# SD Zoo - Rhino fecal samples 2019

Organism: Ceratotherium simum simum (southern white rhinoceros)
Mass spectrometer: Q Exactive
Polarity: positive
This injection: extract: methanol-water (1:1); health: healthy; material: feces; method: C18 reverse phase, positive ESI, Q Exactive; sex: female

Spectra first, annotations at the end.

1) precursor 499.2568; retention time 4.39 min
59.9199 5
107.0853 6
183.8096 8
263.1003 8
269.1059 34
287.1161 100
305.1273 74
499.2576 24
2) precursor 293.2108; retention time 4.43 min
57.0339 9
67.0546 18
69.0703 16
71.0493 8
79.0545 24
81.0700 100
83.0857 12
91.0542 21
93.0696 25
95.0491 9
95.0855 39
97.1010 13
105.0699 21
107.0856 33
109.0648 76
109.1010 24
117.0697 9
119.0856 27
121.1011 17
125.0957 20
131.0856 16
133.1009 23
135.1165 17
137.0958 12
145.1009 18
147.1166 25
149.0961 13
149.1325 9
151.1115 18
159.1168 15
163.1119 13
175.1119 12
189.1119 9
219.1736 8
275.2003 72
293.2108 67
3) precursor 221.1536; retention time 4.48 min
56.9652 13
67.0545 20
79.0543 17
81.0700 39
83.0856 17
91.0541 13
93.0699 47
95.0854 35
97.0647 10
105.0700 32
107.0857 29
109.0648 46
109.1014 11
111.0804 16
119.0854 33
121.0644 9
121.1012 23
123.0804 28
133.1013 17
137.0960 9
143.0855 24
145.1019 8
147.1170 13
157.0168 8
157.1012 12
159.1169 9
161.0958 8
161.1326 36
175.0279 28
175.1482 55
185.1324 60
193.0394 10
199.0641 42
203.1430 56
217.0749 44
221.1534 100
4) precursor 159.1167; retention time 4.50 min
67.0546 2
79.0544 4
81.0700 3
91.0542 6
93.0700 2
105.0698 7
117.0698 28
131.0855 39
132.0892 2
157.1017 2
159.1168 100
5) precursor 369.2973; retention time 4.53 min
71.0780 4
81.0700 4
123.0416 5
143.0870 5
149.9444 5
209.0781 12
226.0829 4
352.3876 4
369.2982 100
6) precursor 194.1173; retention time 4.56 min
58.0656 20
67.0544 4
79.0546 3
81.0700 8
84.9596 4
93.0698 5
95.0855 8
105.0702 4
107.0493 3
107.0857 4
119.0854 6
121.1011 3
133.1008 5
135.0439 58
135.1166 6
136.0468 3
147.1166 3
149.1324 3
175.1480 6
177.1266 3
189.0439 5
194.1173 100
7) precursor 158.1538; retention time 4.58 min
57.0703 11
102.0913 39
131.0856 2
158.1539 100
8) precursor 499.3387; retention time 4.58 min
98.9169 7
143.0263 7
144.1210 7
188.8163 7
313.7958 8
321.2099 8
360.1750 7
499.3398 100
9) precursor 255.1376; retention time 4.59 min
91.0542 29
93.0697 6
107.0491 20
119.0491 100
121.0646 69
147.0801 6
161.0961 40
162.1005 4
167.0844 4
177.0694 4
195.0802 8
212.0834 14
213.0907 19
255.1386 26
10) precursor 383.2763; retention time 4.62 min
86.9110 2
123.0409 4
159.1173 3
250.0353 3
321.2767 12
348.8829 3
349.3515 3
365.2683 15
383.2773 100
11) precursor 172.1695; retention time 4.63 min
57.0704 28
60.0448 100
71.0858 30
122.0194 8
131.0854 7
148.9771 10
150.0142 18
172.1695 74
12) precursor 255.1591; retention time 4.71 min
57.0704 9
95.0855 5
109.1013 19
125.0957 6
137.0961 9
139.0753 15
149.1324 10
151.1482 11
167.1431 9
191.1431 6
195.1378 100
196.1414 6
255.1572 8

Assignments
1 (499.2568): Unknown.
2 (293.2108): The ion is C18H29O3+.
3 (221.1536): The ion is C14H21O2+.
4 (159.1167): Fragments: 131.0855 C10H11+, 117.0698 C9H9+, 105.0698 C8H9+. The ion is C12H15+.
5 (369.2973): No confident match or formula.
6 (194.1173): The ion is C11H16NO2+.
Candidates for C11H16NO2 [M]+, with the chance of each: (4-carboxyphenyl)methyl-trimethylazanium, C[N+](C)(C)Cc1ccc(C(=O)O)cc1: 0.30; other: 0.70
7 (158.1538): Likely formula C9H19NO ([M+H]+, ion C9H20NO+).
8 (499.3387): No confident match or formula.
9 (255.1376): The ion is C17H19O2+.
10 (383.2763): No annotation.
11 (172.1695): Likely formula C10H21NO ([M+H]+, ion C10H22NO+).
Candidates for C10H21NO [M+H]+, with the chance of each: N-octan-3-ylacetamide, CCCCCC(CC)NC(C)=O: 0.10; other: 0.90
12 (255.1591): The ion is C14H23O4+.
